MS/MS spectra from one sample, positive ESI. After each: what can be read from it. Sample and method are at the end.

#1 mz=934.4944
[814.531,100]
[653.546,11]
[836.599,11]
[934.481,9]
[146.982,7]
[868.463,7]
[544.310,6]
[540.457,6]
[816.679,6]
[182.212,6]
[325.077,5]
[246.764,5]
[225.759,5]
Not annotated.

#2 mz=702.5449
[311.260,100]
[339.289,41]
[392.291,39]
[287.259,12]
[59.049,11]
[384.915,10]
The ion is C39H77NO7P+. Likely class: Glycerophospholipids. Estimated probability 1.00.
Annotated peaks: 392.291 C24H40O4+•; 339.289 C21H39O3+; 311.260 C19H35O3+; 287.259 C17H35O3+; 59.049 C3H7O+

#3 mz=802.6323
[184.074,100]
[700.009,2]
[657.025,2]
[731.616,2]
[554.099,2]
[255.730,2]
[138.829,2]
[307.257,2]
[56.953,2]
PC 37:1, C45H88NO8P, [M+H]+; phosphatidylcholine by its class-specific fragments. Only the total of carbons and double bonds is known.
Annotated peaks: 184.074 C5H15NO4P+

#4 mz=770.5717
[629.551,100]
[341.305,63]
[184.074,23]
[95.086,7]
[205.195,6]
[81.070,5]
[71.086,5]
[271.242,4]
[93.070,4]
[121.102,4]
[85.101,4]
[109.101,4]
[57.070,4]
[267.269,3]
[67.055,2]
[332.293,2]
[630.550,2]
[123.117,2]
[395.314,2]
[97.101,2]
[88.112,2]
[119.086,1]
The ion is C43H81NO8P+. Estimated probability 1.00.
Annotated peaks: 629.551 C41H73O4+ (C2H8NO4P lost); 341.305 C21H41O3+; 271.242 C20H31+; 205.195 C15H25+; 184.074 C5H15NO4P+; 121.102 C9H13+; 95.086 C7H11+; 93.070 C7H9+; 81.070 C6H9+; 71.086 C5H11+

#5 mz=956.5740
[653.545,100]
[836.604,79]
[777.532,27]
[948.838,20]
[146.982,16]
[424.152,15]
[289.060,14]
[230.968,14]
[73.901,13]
No annotation.

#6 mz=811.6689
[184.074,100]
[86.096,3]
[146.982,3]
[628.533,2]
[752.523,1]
Lipid SM 42:3;O2 (C47H91N2O6P, [M+H]+); chains and positions are not fixed. Estimated probability 0.99.
Annotated peaks: 184.074 C5H15NO4P+

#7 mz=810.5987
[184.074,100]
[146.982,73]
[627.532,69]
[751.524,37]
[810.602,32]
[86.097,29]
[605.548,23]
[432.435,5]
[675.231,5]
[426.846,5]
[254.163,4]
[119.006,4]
The ion is C44H86NNaO8P+. Estimated probability 0.95.
Annotated peaks: 810.602 C44H86NNaO8P+ precursor; 751.524 C41H77NaO8P+ (C3H9N lost); 627.532 C39H72NaO4+ (C5H14NO4P lost); 605.548 C37H74NaO4+; 146.982 C2H5NaO4P+; 86.097 C5H12N+

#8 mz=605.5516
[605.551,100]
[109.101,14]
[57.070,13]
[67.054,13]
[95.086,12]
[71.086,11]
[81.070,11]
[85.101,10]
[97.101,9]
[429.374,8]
The ion is C39H73O4+. Estimated probability 0.99.
Annotated peaks: 605.551 C39H73O4+ precursor; 109.101 C8H13+; 97.101 C7H13+; 95.086 C7H11+; 85.101 C6H13+; 81.070 C6H9+; 71.086 C5H11+; 67.054 C5H7+; 57.070 C4H9+

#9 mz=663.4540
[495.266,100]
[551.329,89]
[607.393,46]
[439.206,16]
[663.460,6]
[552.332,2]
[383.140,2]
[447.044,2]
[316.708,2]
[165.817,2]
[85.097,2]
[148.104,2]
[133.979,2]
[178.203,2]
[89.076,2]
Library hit: Tris(2,4-di-tert-butylphenyl)phosphate; C42H63O4P; [M+H]+; CC(C)(C)c1ccc(OP(=O)(Oc2ccc(C(C)(C)C)cc2C(C)(C)C)Oc2ccc(C(C)(C)C)cc2C(C)(C)C)c(C(C)(C)C)c1.
Annotated peaks: 663.460 C42H64O4P+ precursor; 607.393 C38H56O4P+ (C4H8 lost); 551.329 C34H48O4P+ (C8H16 lost); 495.266 C30H40O4P+ (C12H24 lost); 383.140 C22H24O4P+

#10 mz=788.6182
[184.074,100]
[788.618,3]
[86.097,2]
C44H87NO8P+; most likely C44H86NO8P as [M+H]+. No structure assigned. Estimated probability 0.99.
Annotated peaks: 788.618 C44H87NO8P+ precursor; 184.074 C5H15NO4P+

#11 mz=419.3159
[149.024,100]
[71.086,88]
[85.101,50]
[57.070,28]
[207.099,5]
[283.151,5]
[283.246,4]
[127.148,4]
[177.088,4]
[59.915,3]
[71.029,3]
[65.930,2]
C26H43O4+ fits the precursor and fragments; [M+H]+ of C26H42O4. Structure not assigned.
Annotated peaks: 149.024 C8H5O3+; 85.101 C6H13+; 71.086 C5H11+; 57.070 C4H9+

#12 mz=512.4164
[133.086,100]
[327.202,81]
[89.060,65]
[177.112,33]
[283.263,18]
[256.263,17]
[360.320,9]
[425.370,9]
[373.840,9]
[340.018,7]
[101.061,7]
C26H58NO8+; most likely C26H54O8 as [M+NH4]+. No structure assigned. Estimated probability 0.93.
Structure candidates for C26H54O8 [M+NH4]+, most likely first: Dodecylheptaglycol, CCCCCCCCCCCCOCCOCCOCCOCCOCCOCCOCCO (0.30); CCCCCCCCCCC(C)OCCOCCOCCOCCOCCOCCOCCO (in silico) (0.05); other (0.65)
Annotated peaks: 327.202 C14H31O8+ (C12H27N lost); 256.263 C16H34NO+; 177.112 C8H17O4+; 133.086 C6H13O3+; 101.061 C5H9O2+; 89.060 C4H9O2+

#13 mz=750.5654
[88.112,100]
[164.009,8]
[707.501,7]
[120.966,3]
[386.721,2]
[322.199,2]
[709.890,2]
Unassigned.

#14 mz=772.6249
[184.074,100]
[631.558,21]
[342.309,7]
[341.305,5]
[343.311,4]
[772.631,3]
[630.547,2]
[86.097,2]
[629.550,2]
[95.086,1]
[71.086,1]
Level 3: PC O-36:2 | C44H86NO7P | [M+H]+.
Annotated peaks: 772.631 C44H87NO7P+ precursor; 341.305 C21H41O3+; 184.074 C5H15NO4P+

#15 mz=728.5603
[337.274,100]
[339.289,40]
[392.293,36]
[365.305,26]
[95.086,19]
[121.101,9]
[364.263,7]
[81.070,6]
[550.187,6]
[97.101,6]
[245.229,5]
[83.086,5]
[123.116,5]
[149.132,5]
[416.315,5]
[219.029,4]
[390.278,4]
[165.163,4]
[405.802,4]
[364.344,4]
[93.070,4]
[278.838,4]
The ion is C41H79NO7P+. Estimated probability 0.99.
Annotated peaks: 392.293 C20H43NO4P+; 390.278 C20H41NO4P+; 365.305 C23H41O3+; 339.289 C21H39O3+; 337.274 C21H37O3+; 165.163 C12H21+; 149.132 C11H17+; 123.116 C9H15+; 121.101 C9H13+; 97.101 C7H13+; 95.086 C7H11+; 93.070 C7H9+; 83.086 C6H11+; 81.070 C6H9+

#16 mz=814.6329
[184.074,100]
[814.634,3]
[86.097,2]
C46H89NO8P+; most likely C46H88NO8P as [M+H]+. No structure assigned. Estimated probability 1.00.
Annotated peaks: 814.634 C46H89NO8P+ precursor; 184.074 C5H15NO4P+

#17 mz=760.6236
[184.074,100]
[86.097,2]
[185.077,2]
Lipid PC O-35:1 (C43H86NO7P, [M+H]+); chains and positions are not fixed. Estimated probability 0.93.
Annotated peaks: 184.074 C5H15NO4P+

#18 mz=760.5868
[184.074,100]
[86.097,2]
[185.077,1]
C42H83NO8P+; most likely C42H82NO8P as [M+H]+. No structure assigned. Likely class: Glycerophospholipids. Estimated probability 0.94.
Annotated peaks: 184.074 C5H15NO4P+

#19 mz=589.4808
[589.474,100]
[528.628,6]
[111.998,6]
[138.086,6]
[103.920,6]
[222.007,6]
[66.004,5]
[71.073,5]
No confident match or formula.

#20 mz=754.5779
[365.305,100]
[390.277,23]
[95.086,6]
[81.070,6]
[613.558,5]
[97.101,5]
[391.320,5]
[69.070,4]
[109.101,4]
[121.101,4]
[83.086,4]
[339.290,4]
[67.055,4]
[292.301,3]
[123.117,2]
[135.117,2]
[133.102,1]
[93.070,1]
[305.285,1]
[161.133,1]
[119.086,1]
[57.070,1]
The ion is C43H81NO7P+. Estimated probability 0.99.
Annotated peaks: 613.558 C41H73O3+ (C2H8NO4P lost); 391.320 C25H43O3+; 390.277 C20H41NO4P+; 365.305 C23H41O3+; 97.101 C7H13+; 95.086 C7H11+; 81.070 C6H9+

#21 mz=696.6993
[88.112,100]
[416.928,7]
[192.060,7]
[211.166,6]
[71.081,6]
Not annotated.

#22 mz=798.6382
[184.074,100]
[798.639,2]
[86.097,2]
C46H89NO7P+; most likely C46H88NO7P as [M+H]+. No structure assigned. Estimated probability 0.99.
Annotated peaks: 798.639 C46H89NO7P+ precursor; 184.074 C5H15NO4P+

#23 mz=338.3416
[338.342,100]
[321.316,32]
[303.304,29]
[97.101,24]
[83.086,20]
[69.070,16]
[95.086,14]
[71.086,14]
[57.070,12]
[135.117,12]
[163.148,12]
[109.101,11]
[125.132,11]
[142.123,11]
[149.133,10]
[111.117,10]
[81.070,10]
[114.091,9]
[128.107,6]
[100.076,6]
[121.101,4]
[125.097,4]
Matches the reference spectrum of FA 22:1 amide: C22H43NO, ion [M+H]+.
Annotated peaks: 338.342 C22H44NO+ precursor; 321.316 C22H41O+ (NH3 lost); 303.304 C22H39+ (H2O + NH3 lost); 163.148 C12H19+ (C10H25NO lost); 149.133 C11H17+ (C11H27NO lost); 142.123 C8H16NO+ (C14H28 lost); 135.117 C10H15+; 128.107 C7H14NO+; 125.132 C9H17+; 125.097 C8H13O+; 121.101 C9H13+; 114.091 C6H12NO+; 111.117 C8H15+; 109.101 C8H13+; 100.076 C5H10NO+; 97.101 C7H13+; 95.086 C7H11+; 83.086 C6H11+; 81.070 C6H9+; 71.086 C5H11+; 69.070 C5H9+; 57.070 C4H9+

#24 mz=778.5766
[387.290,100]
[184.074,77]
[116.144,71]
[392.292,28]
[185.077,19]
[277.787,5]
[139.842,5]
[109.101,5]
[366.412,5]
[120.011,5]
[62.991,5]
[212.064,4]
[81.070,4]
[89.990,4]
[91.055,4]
The ion is C45H81NO7P+. Estimated probability 0.97.
Annotated peaks: 392.292 C20H43NO4P+; 387.290 C25H39O3+; 184.074 C5H15NO4P+; 116.144 C7H18N+; 109.101 C8H13+; 81.070 C6H9+

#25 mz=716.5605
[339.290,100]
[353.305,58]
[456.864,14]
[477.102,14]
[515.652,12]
The ion is C40H79NO7P+. Estimated probability 0.95.
Annotated peaks: 353.305 C22H41O3+; 339.290 C21H39O3+

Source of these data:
Species: Homo sapiens
Acquired on: Thermo Q Exactive Orbitrap
Sample metadata: material: LNCaP AI cells; strain: LNCaP AI; extract: butanol-methanol (1:1); method: positive polarity, reversed-phase C18; chromatography: Reversed phase; Acquity CSH C18 (100 x 2.1mm, 1.7um)
Data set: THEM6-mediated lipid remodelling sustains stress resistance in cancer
